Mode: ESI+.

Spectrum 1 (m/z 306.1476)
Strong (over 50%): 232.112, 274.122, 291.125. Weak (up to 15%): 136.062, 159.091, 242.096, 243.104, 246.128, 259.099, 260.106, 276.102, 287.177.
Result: Ion C20H20NO2+; neutral C20H19NO2, RDBE 12; structure open. Eluted at 185 s.
Peak formulas, by exact mass: m/z 291.125 C19H17NO2+•; m/z 276.102 C18H14NO2+ loss of C2H6; m/z 274.122 C19H16NO+ loss of CH4O; m/z 246.128 C18H16N+ loss of C2H4O2; m/z 232.112 C17H14N+ loss of C3H6O2

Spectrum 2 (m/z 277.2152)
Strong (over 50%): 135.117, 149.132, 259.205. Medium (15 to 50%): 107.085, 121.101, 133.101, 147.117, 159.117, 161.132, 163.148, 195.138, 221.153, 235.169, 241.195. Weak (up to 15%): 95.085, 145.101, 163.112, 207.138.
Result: The ion is C18H29O2+. Class: Fatty Acyls. Eluted at 185 s.
Peak formulas, by exact mass: m/z 259.205 C18H27O+ loss of H2O; m/z 241.195 C18H25+ loss of 2 H2O; m/z 235.169 C15H23O2+ loss of C3H6; m/z 221.153 C14H21O2+ loss of C4H8; m/z 207.138 C13H19O2+ loss of C5H10; m/z 195.138 C12H19O2+ loss of C6H10; m/z 163.148 C12H19+; m/z 163.112 C11H15O+; m/z 161.132 C12H17+; m/z 159.117 C12H15+; m/z 149.132 C11H17+; m/z 147.117 C11H15+; m/z 145.101 C11H13+; m/z 135.117 C10H15+; m/z 133.101 C10H13+; m/z 121.101 C9H13+; m/z 107.085 C8H11+; m/z 95.085 C7H11+

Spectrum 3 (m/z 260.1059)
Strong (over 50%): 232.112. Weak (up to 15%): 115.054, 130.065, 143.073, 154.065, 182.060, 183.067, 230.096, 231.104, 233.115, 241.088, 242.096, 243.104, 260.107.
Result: C18H14NO+; most likely C18H13NO as [M+H]+. No structure assigned. Eluted at 189 s.
Peak formulas, by exact mass: m/z 260.107 C18H14NO+ (precursor); m/z 242.096 C18H12N+ loss of H2O; m/z 232.112 C17H14N+ loss of CO; m/z 182.060 C12H8NO+ loss of C6H6; m/z 130.065 C9H8N+

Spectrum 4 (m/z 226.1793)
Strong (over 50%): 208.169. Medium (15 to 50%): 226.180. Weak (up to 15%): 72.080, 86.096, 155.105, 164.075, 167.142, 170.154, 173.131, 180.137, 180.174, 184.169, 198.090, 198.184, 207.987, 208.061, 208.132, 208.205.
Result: The ion is C13H24NO2+. Eluted at 191 s.
Structure candidates for C13H23NO2 [M+H]+, most likely first: O=C1CCCCCCCCCCCNC1=O (in silico): 7%; 5-nonanoylpyrrolidin-2-one, CCCCCCCCC(=O)C1CCC(=O)N1: 5%; azacyclotetradecane-2,7-dione, O=C1CCCCCCCNC(=O)CCCC1: 4%; not listed: 84%
Peak formulas, by exact mass: m/z 226.180 C13H24NO2+ (precursor); m/z 208.169 C13H22NO+ loss of H2O; m/z 198.184 C12H24NO+ loss of CO; m/z 180.174 C12H22N+ loss of CH2O2; m/z 180.137 C11H18NO+ loss of C2H6O; m/z 170.154 C10H20NO+ loss of C3H4O

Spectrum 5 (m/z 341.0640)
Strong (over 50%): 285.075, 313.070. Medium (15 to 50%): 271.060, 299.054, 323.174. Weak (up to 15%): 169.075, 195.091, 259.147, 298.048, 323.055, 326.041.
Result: C18H13O7+; most likely C18H12O7 as [M+H]+. No structure assigned. Eluted at 198 s.
Structure candidates for C18H12O7 [M+H]+, most likely first: O=C1C=C(O)Cc2c1c(O)c1c(O)c3c(cc1c2O)OC1OC=CC31: 10%; COc1ccc(O)c2c(=O)c3c(O)cc4c(c3oc12)C1C=COC1O4: 7%; COc1cc2c(c3oc4c(O)ccc(O)c4c(=O)c13)C1C=COC1O2: 4%; not listed: 79%
Peak formulas, by exact mass: m/z 323.055 C18H11O6+ loss of H2O; m/z 313.070 C17H13O6+ loss of CO; m/z 299.054 C16H11O6+ loss of C2H2O; m/z 285.075 C16H13O5+ loss of C2O2; m/z 271.060 C15H11O5+ loss of C3H2O2

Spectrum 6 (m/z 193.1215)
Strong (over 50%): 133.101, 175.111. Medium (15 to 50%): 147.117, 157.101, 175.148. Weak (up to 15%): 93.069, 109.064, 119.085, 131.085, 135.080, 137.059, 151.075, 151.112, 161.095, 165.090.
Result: The ion is C12H17O2+. Eluted at 204 s.
Peak formulas, by exact mass: m/z 175.111 C12H15O+ loss of H2O; m/z 161.095 C11H13O+ loss of CH4O; m/z 157.101 C12H13+ loss of 2 H2O; m/z 151.112 C10H15O+ loss of C2H2O; m/z 151.075 C9H11O2+ loss of C3H6; m/z 147.117 C11H15+ loss of CH2O2; m/z 135.080 C9H11O+ loss of C3H6O; m/z 133.101 C10H13+ loss of C2H4O2; m/z 131.085 C10H11+ loss of C2H6O2; m/z 119.085 C9H11+ loss of C3H6O2; m/z 109.064 C7H9O+ loss of C5H8O; m/z 93.069 C7H9+

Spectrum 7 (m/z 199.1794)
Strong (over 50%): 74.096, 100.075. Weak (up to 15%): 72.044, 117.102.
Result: C11H23N2O+; most likely C11H22N2O as [M+H]+. No structure assigned. Class: Organic carbonic acids and derivatives. Eluted at 205 s.
Structure candidates for C11H22N2O [M+H]+, most likely first: 3-cyclohexyl-1,1-diethylurea, CCN(CC)C(=O)NC1CCCCC1: 48%; 1-butyl-3-cyclohexylurea, CCCCNC(=O)NC1CCCCC1: 4%; not listed: 48%
Peak formulas, by exact mass: m/z 117.102 C5H13N2O+ loss of C6H10; m/z 100.075 C5H10NO+ loss of C6H13N; m/z 74.096 C4H12N+; m/z 72.044 C3H6NO+

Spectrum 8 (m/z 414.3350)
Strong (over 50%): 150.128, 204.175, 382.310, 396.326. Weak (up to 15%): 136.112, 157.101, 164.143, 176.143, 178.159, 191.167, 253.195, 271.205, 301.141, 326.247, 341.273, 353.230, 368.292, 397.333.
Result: C27H44NO2+; most likely C27H43NO2 as [M+H]+. No structure assigned. Class: Steroids and steroid derivatives. Eluted at 210 s.
Structure candidates for C27H43NO2 [M+H]+, most likely first: CC1CCC2C(C)C3C(CC4C5CC=C6CC(O)CCC6(C)C5CCC43C)[N+]2([O-])C1 (in silico): 10%; Rubijervine, CC1CCC2C(C)C3C(CC4C5CC=C6CC(O)CCC6(C)C5CC(O)C43C)N2C1: 6%; not listed: 84%
Peak formulas, by exact mass: m/z 396.326 C27H42NO+ loss of H2O; m/z 382.310 C26H40NO+ loss of CH4O; m/z 271.205 C19H27O+; m/z 253.195 C19H25+; m/z 204.175 C14H22N+; m/z 178.159 C12H20N+; m/z 150.128 C10H16N+

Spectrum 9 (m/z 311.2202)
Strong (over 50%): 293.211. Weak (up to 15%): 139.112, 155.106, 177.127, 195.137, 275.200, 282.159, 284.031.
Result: C18H31O4+; most likely C18H30O4 as [M+H]+. No structure assigned. Class: Fatty Acyls. Eluted at 211 s.
Peak formulas, by exact mass: m/z 293.211 C18H29O3+ loss of H2O; m/z 275.200 C18H27O2+ loss of 2 H2O; m/z 195.137 C12H19O2+; m/z 177.127 C12H17O+

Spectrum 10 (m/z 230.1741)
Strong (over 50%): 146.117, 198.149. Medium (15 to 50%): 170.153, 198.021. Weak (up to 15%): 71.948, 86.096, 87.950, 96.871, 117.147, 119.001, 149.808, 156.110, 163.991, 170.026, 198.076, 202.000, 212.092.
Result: The ion is C12H24NO3+. Eluted at 215 s.
Peak formulas, by exact mass: m/z 198.149 C11H20NO2+ loss of CH4O; m/z 170.153 C10H20NO+ loss of C2H4O2; m/z 146.117 C7H16NO2+ loss of C5H8O; m/z 86.096 C5H12N+

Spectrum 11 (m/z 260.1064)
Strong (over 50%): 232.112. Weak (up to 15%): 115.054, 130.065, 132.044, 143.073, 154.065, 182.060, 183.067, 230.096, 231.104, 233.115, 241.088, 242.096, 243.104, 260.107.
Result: The ion is C18H14NO+. Eluted at 217 s.
Peak formulas, by exact mass: m/z 260.107 C18H14NO+ (precursor); m/z 242.096 C18H12N+ loss of H2O; m/z 232.112 C17H14N+ loss of CO; m/z 182.060 C12H8NO+ loss of C6H6; m/z 130.065 C9H8N+

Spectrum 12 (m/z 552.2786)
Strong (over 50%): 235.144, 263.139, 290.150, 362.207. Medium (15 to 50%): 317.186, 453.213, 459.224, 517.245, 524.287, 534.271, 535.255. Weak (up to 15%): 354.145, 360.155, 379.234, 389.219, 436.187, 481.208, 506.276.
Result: C29H38N5O6+; most likely C29H37N5O6 as [M+H]+. No structure assigned. Class: Carboxylic acids and derivatives. Eluted at 218 s.
Peak formulas, by exact mass: m/z 535.255 C29H35N4O6+ loss of NH3; m/z 534.271 C29H36N5O5+ loss of H2O; m/z 524.287 C28H38N5O5+ loss of CO; m/z 517.245 C29H33N4O5+ loss of H2O + NH3; m/z 506.276 C28H36N5O4+ loss of CH2O2; m/z 481.208 C25H29N4O6+ loss of C4H9N; m/z 459.224 C23H31N4O6+ loss of C6H7N; m/z 453.213 C24H29N4O5+ loss of C5H9NO; m/z 436.187 C24H26N3O5+; m/z 389.219 C20H29N4O4+; m/z 379.234 C19H31N4O4+; m/z 362.207 C19H28N3O4+; m/z 360.155 C18H22N3O5+; m/z 354.145 C19H20N3O4+; m/z 317.186 C18H25N2O3+; m/z 290.150 C15H20N3O3+; m/z 263.139 C14H19N2O3+; m/z 235.144 C13H19N2O2+

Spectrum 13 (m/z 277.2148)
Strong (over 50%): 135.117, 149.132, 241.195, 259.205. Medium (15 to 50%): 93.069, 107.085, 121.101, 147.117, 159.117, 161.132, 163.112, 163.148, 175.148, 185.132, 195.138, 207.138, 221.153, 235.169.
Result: The ion is C18H29O2+. Class: Fatty Acyls. May be an in-source fragment. Eluted at 219 s.
Peak formulas, by exact mass: m/z 259.205 C18H27O+ loss of H2O; m/z 241.195 C18H25+ loss of 2 H2O; m/z 235.169 C15H23O2+ loss of C3H6; m/z 221.153 C14H21O2+ loss of C4H8; m/z 207.138 C13H19O2+ loss of C5H10; m/z 195.138 C12H19O2+ loss of C6H10; m/z 175.148 C13H19+; m/z 163.148 C12H19+; m/z 163.112 C11H15O+; m/z 161.132 C12H17+; m/z 159.117 C12H15+; m/z 149.132 C11H17+; m/z 147.117 C11H15+; m/z 135.117 C10H15+; m/z 121.101 C9H13+; m/z 107.085 C8H11+; m/z 93.069 C7H9+

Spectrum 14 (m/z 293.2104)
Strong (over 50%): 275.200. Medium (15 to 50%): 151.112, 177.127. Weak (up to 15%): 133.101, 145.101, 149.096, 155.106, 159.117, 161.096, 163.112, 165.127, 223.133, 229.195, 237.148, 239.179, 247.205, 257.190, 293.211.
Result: The ion is C18H29O3+. Eluted at 221 s.
Peak formulas, by exact mass: m/z 293.211 C18H29O3+ (precursor); m/z 275.200 C18H27O2+ loss of H2O; m/z 257.190 C18H25O+ loss of 2 H2O; m/z 247.205 C17H27O+ loss of CH2O2; m/z 237.148 C14H21O3+ loss of C4H8; m/z 229.195 C17H25+ loss of CH2O2 + H2O; m/z 223.133 C13H19O3+ loss of C5H10; m/z 177.127 C12H17O+; m/z 163.112 C11H15O+; m/z 159.117 C12H15+; m/z 155.106 C9H15O2+; m/z 151.112 C10H15O+; m/z 149.096 C10H13O+

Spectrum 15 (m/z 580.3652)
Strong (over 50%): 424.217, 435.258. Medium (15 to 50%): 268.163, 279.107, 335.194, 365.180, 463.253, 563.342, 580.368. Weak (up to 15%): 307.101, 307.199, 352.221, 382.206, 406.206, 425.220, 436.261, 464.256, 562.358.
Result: C27H51N5NaO7+; most likely C27H51N5O7 as [M+Na]+. No structure assigned. Class: Carboxylic acids and derivatives. Eluted at 225 s.
Structure candidates for C27H51N5O7 [M+Na]+, most likely first: CCCCCCCCCC(O)CC(=O)NC(CC(N)=O)C(=O)NC(CCC(N)=O)C(=O)NC(CO)CC(C)C: 49%; Penicimutalide C/D, CCCCCCCCCC(O)CC(=O)NC(CC(N)=O)C(=O)NC(CCC(N)=O)C(=O)NC(CC(C)C)OC: 8%; not listed: 43%
Peak formulas, by exact mass: m/z 580.368 C27H51N5NaO7+ (precursor); m/z 563.342 C27H48N4NaO7+ loss of NH3; m/z 562.358 C27H49N5NaO6+ loss of H2O; m/z 463.253 C21H36N4NaO6+; m/z 435.258 C20H36N4NaO5+; m/z 424.217 C17H31N5NaO6+; m/z 382.206 C15H29N5NaO5+; m/z 365.180 C15H26N4NaO5+; m/z 352.221 C16H31N3NaO4+; m/z 335.194 C16H28N2NaO4+; m/z 307.199 C15H28N2NaO3+; m/z 307.101 C11H16N4NaO5+; m/z 279.107 C10H16N4NaO4+; m/z 268.163 C11H23N3NaO3+

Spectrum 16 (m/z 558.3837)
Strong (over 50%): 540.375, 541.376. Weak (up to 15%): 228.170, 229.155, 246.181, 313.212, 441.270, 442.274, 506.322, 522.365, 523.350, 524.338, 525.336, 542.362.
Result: C27H52N5O7+; most likely C27H51N5O7 as [M+H]+. No structure assigned. Class: Carboxylic acids and derivatives. Eluted at 225 s.
Peak formulas, by exact mass: m/z 540.375 C27H50N5O6+ loss of H2O; m/z 441.270 C21H37N4O6+; m/z 313.212 C16H29N2O4+; m/z 228.170 C11H22N3O2+

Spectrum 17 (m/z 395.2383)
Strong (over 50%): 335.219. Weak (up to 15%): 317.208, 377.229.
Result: C20H36NaO6+; most likely C20H36O6 as [M+Na]+. No structure assigned. Eluted at 227 s.
Peak formulas, by exact mass: m/z 377.229 C20H34NaO5+ loss of H2O; m/z 335.219 C18H32NaO4+ loss of C2H4O2; m/z 317.208 C18H30NaO3+ loss of C2H6O3

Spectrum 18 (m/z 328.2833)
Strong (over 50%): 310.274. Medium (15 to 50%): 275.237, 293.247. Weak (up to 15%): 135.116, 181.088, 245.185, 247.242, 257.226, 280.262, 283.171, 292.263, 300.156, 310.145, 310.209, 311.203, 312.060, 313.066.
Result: The ion is C19H38NO3+. Eluted at 231 s.
Peak formulas, by exact mass: m/z 310.274 C19H36NO2+ loss of H2O; m/z 293.247 C19H33O2+ loss of H2O + NH3; m/z 292.263 C19H34NO+ loss of 2 H2O; m/z 275.237 C19H31O+ loss of 2 H2O + NH3; m/z 257.226 C19H29+ loss of H9NO3; m/z 247.242 C18H31+ loss of CH7NO3

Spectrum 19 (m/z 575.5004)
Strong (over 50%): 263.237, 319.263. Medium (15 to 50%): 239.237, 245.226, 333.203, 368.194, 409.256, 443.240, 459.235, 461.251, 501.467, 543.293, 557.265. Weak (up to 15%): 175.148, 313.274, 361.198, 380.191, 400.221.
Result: The ion is C37H67O4+. Eluted at 235 s.
Peak formulas, by exact mass: m/z 501.467 C34H61O2+ loss of C3H6O2; m/z 319.263 C21H35O2+; m/z 313.274 C19H37O3+; m/z 263.237 C18H31O+; m/z 245.226 C18H29+; m/z 239.237 C16H31O+; m/z 175.148 C13H19+

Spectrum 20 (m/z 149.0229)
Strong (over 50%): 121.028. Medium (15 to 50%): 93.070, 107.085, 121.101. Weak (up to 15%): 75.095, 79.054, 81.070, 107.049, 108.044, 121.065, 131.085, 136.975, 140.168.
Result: The ion is C8H5O3+. May be an in-source fragment. Eluted at 240 s.
Peak formulas, by exact mass: m/z 121.028 C7H5O2+ loss of CO

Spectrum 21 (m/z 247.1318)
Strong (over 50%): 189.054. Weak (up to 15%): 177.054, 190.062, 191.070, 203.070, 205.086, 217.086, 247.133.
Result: The ion is C15H19O3+. Eluted at 241 s.
Peak formulas, by exact mass: m/z 247.133 C15H19O3+ (precursor); m/z 205.086 C12H13O3+ loss of C3H6; m/z 203.070 C12H11O3+ loss of C3H8; m/z 191.070 C11H11O3+ loss of C4H8; m/z 189.054 C11H9O3+ loss of C4H10; m/z 177.054 C10H9O3+ loss of C5H10

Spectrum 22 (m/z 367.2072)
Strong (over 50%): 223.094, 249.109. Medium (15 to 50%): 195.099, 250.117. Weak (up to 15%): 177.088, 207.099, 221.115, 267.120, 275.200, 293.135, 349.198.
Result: C18H32NaO6+; most likely C18H32O6 as [M+Na]+. No structure assigned. Eluted at 242 s.
Peak formulas, by exact mass: m/z 349.198 C18H30NaO5+ loss of H2O; m/z 293.135 C14H22NaO5+ loss of C4H10O; m/z 249.109 C12H18NaO4+; m/z 223.094 C10H16NaO4+; m/z 221.115 C11H18NaO3+; m/z 195.099 C9H16NaO3+; m/z 177.088 C9H14NaO2+

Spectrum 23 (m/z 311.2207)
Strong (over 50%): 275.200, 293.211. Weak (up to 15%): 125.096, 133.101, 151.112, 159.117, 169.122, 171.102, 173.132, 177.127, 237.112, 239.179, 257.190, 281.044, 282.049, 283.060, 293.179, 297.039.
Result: C18H31O4+; most likely C18H30O4 as [M+H]+. No structure assigned. Eluted at 248 s.
Peak formulas, by exact mass: m/z 293.211 C18H29O3+ loss of H2O; m/z 275.200 C18H27O2+ loss of 2 H2O; m/z 257.190 C18H25O+ loss of 3 H2O; m/z 239.179 C18H23+ loss of H8O4; m/z 151.112 C10H15O+; m/z 133.101 C10H13+

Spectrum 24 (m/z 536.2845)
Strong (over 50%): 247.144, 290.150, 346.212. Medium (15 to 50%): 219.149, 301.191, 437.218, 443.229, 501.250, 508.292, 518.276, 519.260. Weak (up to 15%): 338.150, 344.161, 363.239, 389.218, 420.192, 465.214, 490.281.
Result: C29H38N5O5+; most likely C29H37N5O5 as [M+H]+. No structure assigned. Eluted at 251 s.
Peak formulas, by exact mass: m/z 519.260 C29H35N4O5+ loss of NH3; m/z 518.276 C29H36N5O4+ loss of H2O; m/z 508.292 C28H38N5O4+ loss of CO; m/z 501.250 C29H33N4O4+ loss of H2O + NH3; m/z 490.281 C28H36N5O3+ loss of CH2O2; m/z 465.214 C25H29N4O5+ loss of C4H9N; m/z 443.229 C23H31N4O5+ loss of C6H7N; m/z 437.218 C24H29N4O4+ loss of C5H9NO; m/z 420.192 C24H26N3O4+; m/z 389.218 C20H29N4O4+; m/z 363.239 C19H31N4O3+; m/z 346.212 C19H28N3O3+; m/z 344.161 C18H22N3O4+; m/z 338.150 C19H20N3O3+; m/z 301.191 C18H25N2O2+; m/z 290.150 C15H20N3O3+; m/z 247.144 C14H19N2O2+; m/z 219.149 C13H19N2O+

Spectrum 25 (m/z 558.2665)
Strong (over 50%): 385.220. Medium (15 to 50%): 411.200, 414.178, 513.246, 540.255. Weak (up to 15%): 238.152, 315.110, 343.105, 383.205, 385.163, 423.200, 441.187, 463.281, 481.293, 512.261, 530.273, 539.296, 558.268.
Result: C29H37N5NaO5+; most likely C29H37N5O5 as [M+Na]+. No structure assigned. This ion alone may not settle the call. Eluted at 252 s.
Peak formulas, by exact mass: m/z 558.268 C29H37N5NaO5+ (precursor); m/z 530.273 C28H37N5NaO4+ loss of CO; m/z 513.246 C28H34N4NaO4+ loss of CH3NO; m/z 512.261 C28H35N5NaO3+ loss of CH2O2; m/z 423.200 C21H28N4NaO4+; m/z 414.178 C23H25N3NaO3+; m/z 411.200 C20H28N4NaO4+; m/z 385.220 C19H30N4NaO3+; m/z 385.163 C21H22N4NaO2+; m/z 383.205 C19H28N4NaO3+; m/z 343.105 C19H16N2NaO3+; m/z 315.110 C18H16N2NaO2+; m/z 238.152 C10H21N3NaO2+

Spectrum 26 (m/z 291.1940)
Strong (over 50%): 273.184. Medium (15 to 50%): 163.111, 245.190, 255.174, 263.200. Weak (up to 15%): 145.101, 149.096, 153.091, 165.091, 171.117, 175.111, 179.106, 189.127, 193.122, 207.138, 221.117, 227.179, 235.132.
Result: Level 3: related to the [M+H]+ ion of Terrecyclic Acid, C=C1C(=O)CC2C3CCC(C(=O)O)C12CC3(C)C, with +C3H6 (+42.0470 Da). Ion C18H27O3+, neutral C18H26O3. The formula is firmer than the structure. Eluted at 260 s.
Peak formulas, by exact mass: m/z 273.184 C18H25O2+ loss of H2O; m/z 263.200 C17H27O2+ loss of CO; m/z 255.174 C18H23O+ loss of 2 H2O; m/z 245.190 C17H25O+ loss of CH2O2; m/z 235.132 C14H19O3+ loss of C4H8; m/z 227.179 C17H23+ loss of CH2O2 + H2O; m/z 221.117 C13H17O3+ loss of C5H10; m/z 207.138 C13H19O2+ loss of C5H8O; m/z 193.122 C12H17O2+ loss of C6H10O; m/z 189.127 C13H17O+; m/z 175.111 C12H15O+; m/z 171.117 C13H15+; m/z 165.091 C10H13O2+; m/z 153.091 C9H13O2+; m/z 145.101 C11H13+

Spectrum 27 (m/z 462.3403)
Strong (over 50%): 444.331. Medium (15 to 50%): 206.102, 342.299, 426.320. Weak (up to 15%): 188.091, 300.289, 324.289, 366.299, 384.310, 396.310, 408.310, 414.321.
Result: The ion is C24H48NO7+. Eluted at 262 s.
Peak formulas, by exact mass: m/z 444.331 C24H46NO6+ loss of H2O; m/z 426.320 C24H44NO5+ loss of 2 H2O; m/z 396.310 C23H42NO4+ loss of CH6O3; m/z 384.310 C22H42NO4+ loss of C2H6O3; m/z 342.299 C20H40NO3+; m/z 324.289 C20H38NO2+; m/z 206.102 C8H16NO5+; m/z 188.091 C8H14NO4+

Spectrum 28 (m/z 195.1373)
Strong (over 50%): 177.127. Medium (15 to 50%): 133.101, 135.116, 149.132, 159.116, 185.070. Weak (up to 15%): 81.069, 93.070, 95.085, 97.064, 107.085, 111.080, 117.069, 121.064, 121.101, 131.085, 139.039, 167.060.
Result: The ion is C12H19O2+. Eluted at 267 s.
Peak formulas, by exact mass: m/z 177.127 C12H17O+ loss of H2O; m/z 159.116 C12H15+ loss of 2 H2O; m/z 149.132 C11H17+ loss of CH2O2; m/z 135.116 C10H15+ loss of C2H4O2; m/z 133.101 C10H13+ loss of C2H6O2; m/z 131.085 C10H11+ loss of C2H8O2; m/z 121.101 C9H13+ loss of C3H6O2; m/z 121.064 C8H9O+ loss of C4H10O; m/z 117.069 C9H9+ loss of C3H10O2; m/z 111.080 C7H11O+ loss of C5H8O; m/z 107.085 C8H11+ loss of C4H8O2; m/z 97.064 C6H9O+ loss of C6H10O; m/z 95.085 C7H11+; m/z 93.070 C7H9+; m/z 81.069 C6H9+

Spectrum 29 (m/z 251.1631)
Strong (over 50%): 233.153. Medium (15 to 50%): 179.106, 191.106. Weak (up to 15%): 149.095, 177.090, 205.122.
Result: C15H23O3+; most likely C15H22O3 as [M+H]+. No structure assigned. Eluted at 270 s.
Peak formulas, by exact mass: m/z 233.153 C15H21O2+ loss of H2O; m/z 191.106 C12H15O2+ loss of C3H8O; m/z 179.106 C11H15O2+ loss of C4H8O

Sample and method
Sample origin: Aspergillus sp. 3G and Phellinus noxius
MS platform: LTQ Orbitrap Elite
Study design: Aspergillus strain 3G was cocultured with the wood-rotting fungus Phellinus noxius and the extract was analysed by LC-MS/MS. The dataset supports molecular networking, with fellutamides as a keyword of interest.
Preparation in this study: Coculture extract analysed by LC-MS/MS on an LTQ Orbitrap Elite in positive mode.
Treatment: co-culture with Phellinus noxius
Method: positive mode, LTQ Orbitrap Elite
Strain: 3G
Data set: Aspergillus 3G cocultured with Phellinus noxius
Accession: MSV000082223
